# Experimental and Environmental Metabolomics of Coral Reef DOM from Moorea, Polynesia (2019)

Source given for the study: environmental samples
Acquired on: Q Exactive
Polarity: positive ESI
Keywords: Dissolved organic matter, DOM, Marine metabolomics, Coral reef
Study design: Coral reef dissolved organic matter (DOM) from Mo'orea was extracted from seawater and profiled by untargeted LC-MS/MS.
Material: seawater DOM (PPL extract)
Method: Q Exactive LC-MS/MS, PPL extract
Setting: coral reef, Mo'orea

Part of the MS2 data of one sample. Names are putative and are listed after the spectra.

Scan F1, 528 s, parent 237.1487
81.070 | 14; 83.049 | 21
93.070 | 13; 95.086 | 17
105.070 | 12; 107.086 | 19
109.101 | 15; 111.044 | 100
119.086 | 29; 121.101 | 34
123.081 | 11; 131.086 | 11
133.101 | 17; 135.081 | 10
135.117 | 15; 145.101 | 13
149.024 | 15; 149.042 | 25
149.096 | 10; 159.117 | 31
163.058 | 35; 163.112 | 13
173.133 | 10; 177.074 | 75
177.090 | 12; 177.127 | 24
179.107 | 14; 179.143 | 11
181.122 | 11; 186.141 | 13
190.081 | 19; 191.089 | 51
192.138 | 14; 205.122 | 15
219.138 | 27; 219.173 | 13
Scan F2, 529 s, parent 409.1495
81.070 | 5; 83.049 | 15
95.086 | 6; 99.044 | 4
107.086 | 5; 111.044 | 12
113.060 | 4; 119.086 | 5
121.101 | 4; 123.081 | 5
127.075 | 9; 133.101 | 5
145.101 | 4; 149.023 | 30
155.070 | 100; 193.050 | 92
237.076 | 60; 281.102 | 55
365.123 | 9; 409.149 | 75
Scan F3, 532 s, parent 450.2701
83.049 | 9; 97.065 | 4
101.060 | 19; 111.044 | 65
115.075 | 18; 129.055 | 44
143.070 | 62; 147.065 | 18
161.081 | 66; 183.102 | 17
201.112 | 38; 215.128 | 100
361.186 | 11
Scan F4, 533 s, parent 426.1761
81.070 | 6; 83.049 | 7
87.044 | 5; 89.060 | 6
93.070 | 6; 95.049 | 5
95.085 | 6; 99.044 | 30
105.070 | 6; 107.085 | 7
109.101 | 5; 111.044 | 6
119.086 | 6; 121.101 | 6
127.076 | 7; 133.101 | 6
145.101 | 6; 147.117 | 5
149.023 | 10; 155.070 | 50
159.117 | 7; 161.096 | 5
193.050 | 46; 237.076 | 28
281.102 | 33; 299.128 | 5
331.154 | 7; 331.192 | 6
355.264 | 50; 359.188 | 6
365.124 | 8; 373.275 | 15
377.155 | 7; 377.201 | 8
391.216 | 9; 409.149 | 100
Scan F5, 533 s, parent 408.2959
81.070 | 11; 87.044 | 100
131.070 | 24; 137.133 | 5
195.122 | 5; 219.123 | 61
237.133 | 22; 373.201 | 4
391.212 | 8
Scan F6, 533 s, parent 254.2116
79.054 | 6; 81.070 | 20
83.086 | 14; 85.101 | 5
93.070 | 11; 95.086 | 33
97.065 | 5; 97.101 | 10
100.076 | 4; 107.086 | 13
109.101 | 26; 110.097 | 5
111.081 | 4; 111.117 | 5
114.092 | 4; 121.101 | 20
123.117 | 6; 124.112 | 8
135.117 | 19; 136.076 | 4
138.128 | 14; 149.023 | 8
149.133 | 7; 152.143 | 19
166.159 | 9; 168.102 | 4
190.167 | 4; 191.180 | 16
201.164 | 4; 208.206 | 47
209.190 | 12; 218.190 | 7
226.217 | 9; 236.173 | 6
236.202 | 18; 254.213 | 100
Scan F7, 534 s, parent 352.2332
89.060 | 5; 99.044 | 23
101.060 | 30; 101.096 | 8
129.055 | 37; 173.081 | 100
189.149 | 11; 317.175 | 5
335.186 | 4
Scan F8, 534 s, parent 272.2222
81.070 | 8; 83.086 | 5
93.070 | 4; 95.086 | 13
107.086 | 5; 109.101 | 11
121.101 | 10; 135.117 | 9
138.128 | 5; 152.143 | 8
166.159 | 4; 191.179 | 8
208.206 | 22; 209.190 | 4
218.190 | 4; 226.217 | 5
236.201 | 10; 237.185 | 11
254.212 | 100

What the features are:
F1 (237.1487): The ion is C14H21O3+.
Fragment ions: 219.138 C14H19O2+ (loss of H2O); 205.122 C13H17O2+ (loss of CH4O); 181.122 C11H17O2+ (loss of C3H4O); 179.143 C12H19O+ (loss of C2H2O2); 179.107 C11H15O2+ (loss of C3H6O); 177.127 C12H17O+ (loss of C2H4O2); 177.090 C11H13O2+ (loss of C3H8O); 173.133 C13H17+ (loss of CH2O2 + H2O); 163.112 C11H15O+ (loss of C3H6O2); 159.117 C12H15+ (loss of C2H6O3); 149.096 C10H13O+ (loss of C4H8O2); 145.101 C11H13+ (loss of C3H8O3); 135.117 C10H15+; 135.081 C9H11O+; 133.101 C10H13+; 131.086 C10H11+; 123.081 C8H11O+; 121.101 C9H13+; 119.086 C9H11+; 111.044 C6H7O2+; 109.101 C8H13+; 107.086 C8H11+; 105.070 C8H9+; 95.086 C7H11+; 93.070 C7H9+; 83.049 C5H7O+; 81.070 C6H9+
F2 (409.1495): The ion is C20H25O9+.
Fragment ions: 409.149 precursor; 365.123 C18H21O8+ (loss of C2H4O); 281.102 C14H17O6+; 237.076 C12H13O5+; 193.050 C10H9O4+; 155.070 C8H11O3+; 149.023 C8H5O3+; 145.101 C11H13+; 133.101 C10H13+; 127.075 C7H11O2+; 123.081 C8H11O+; 121.101 C9H13+; 119.086 C9H11+; 113.060 C6H9O2+; 111.044 C6H7O2+; 107.086 C8H11+; 99.044 C5H7O2+; 95.086 C7H11+; 83.049 C5H7O+; 81.070 C6H9+
F3 (450.2701): Ion C21H40NO9+, likely [M+NH4]+ of C21H36O9; structure open.
Fragment ions: 361.186 C17H29O8+ (loss of C4H11NO); 215.128 C11H19O4+; 201.112 C10H17O4+; 183.102 C10H15O3+; 161.081 C7H13O4+; 147.065 C6H11O4+; 143.070 C7H11O3+; 129.055 C6H9O3+; 115.075 C6H11O2+; 111.044 C6H7O2+; 101.060 C5H9O2+; 97.065 C6H9O+; 83.049 C5H7O+
F4 (426.1761): Ion C20H28NO9+, likely [M+NH4]+ of C20H24O9; structure open. (p = 0.90).
Ranked candidates for C20H24O9 [M+NH4]+: 16% O=C1CCCCC(=O)OCCOC(=O)c2ccccc2C(=O)OCCOCCO1; 5% O=C1CCCCC(=O)OCCOC(=O)c2cccc(c2)C(=O)OCCOCCO1; 79% other
Fragment ions: 409.149 C20H25O9+ (loss of NH3); 365.124 C18H21O8+ (loss of C2H7NO); 331.154 C19H23O5+ (loss of CH5NO4); 299.128 C18H19O4+; 281.102 C14H17O6+; 237.076 C12H13O5+; 193.050 C10H9O4+; 161.096 C11H13O+; 159.117 C12H15+; 155.070 C8H11O3+; 149.023 C8H5O3+; 147.117 C11H15+; 145.101 C11H13+; 133.101 C10H13+; 127.076 C7H11O2+; 121.101 C9H13+; 119.086 C9H11+; 111.044 C6H7O2+; 109.101 C8H13+; 107.085 C8H11+; 105.070 C8H9+; 99.044 C5H7O2+; 95.085 C7H11+; 95.049 C6H7O+; 93.070 C7H9+; 89.060 C4H9O2+; 87.044 C4H7O2+; 83.049 C5H7O+; 81.070 C6H9+
F5 (408.2959): Ion C20H42NO7+, likely [M+NH4]+ of C20H38O7; structure open. (p = 0.96).
Fragment ions: 237.133 C10H21O6+; 219.123 C10H19O5+; 195.122 C8H19O5+; 137.133 C10H17+; 131.070 C6H11O3+; 87.044 C4H7O2+; 81.070 C6H9+
F6 (254.2116): The ion is C15H28NO2+. (p = 0.99).
Fragment ions: 254.213 precursor; 236.202 C15H26NO+ (loss of H2O); 226.217 C14H28NO+ (loss of CO); 218.190 C15H24N+ (loss of 2 H2O); 209.190 C14H25O+ (loss of CH3NO); 208.206 C14H26N+ (loss of CH2O2); 201.164 C15H21+ (loss of 2 H2O + NH3); 191.180 C14H23+ (loss of CH5NO2); 168.102 C9H14NO2+ (loss of C6H14); 166.159 C11H20N+ (loss of C4H8O2); 152.143 C10H18N+; 149.133 C11H17+; 138.128 C9H16N+; 136.076 C8H10NO+; 135.117 C10H15+; 124.112 C8H14N+; 123.117 C9H15+; 121.101 C9H13+; 114.092 C6H12NO+; 111.117 C8H15+; 111.081 C7H11O+; 110.097 C7H12N+; 109.101 C8H13+; 107.086 C8H11+; 100.076 C5H10NO+; 97.101 C7H13+; 97.065 C6H9O+; 95.086 C7H11+; 93.070 C7H9+; 85.101 C6H13+; 83.086 C6H11+; 81.070 C6H9+; 79.054 C6H7+
F7 (352.2332): Ion C16H34NO7+, likely [M+NH4]+ of C16H30O7; structure open. (p = 0.96).
Ranked candidates for C16H30O7 [M+NH4]+: 18% CCCCOCCOCCOCCOC(=O)CCCC(=O)OC (in silico); 82% other
Fragment ions: 189.149 C10H21O3+; 173.081 C8H13O4+; 129.055 C6H9O3+; 101.096 C6H13O+; 101.060 C5H9O2+; 99.044 C5H7O2+; 89.060 C4H9O2+
F8 (272.2222): Ion C15H30NO3+, likely [M+H]+ of C15H29NO3; structure open.
Ranked candidates for C15H29NO3 [M+H]+: 16% 15-amino-15-oxopentadecanoic acid, NC(=O)CCCCCCCCCCCCCC(=O)O (in silico); 84% other
Fragment ions: 254.212 C15H28NO2+ (loss of H2O); 237.185 C15H25O2+ (loss of H2O + NH3); 236.201 C15H26NO+ (loss of 2 H2O); 226.217 C14H28NO+ (loss of CH2O2); 218.190 C15H24N+ (loss of 3 H2O); 209.190 C14H25O+ (loss of CH5NO2); 208.206 C14H26N+ (loss of CH2O2 + H2O); 191.179 C14H23+ (loss of CH7NO3); 166.159 C11H20N+; 152.143 C10H18N+; 138.128 C9H16N+; 135.117 C10H15+; 121.101 C9H13+; 109.101 C8H13+; 107.086 C8H11+; 95.086 C7H11+; 93.070 C7H9+; 83.086 C6H11+; 81.070 C6H9+
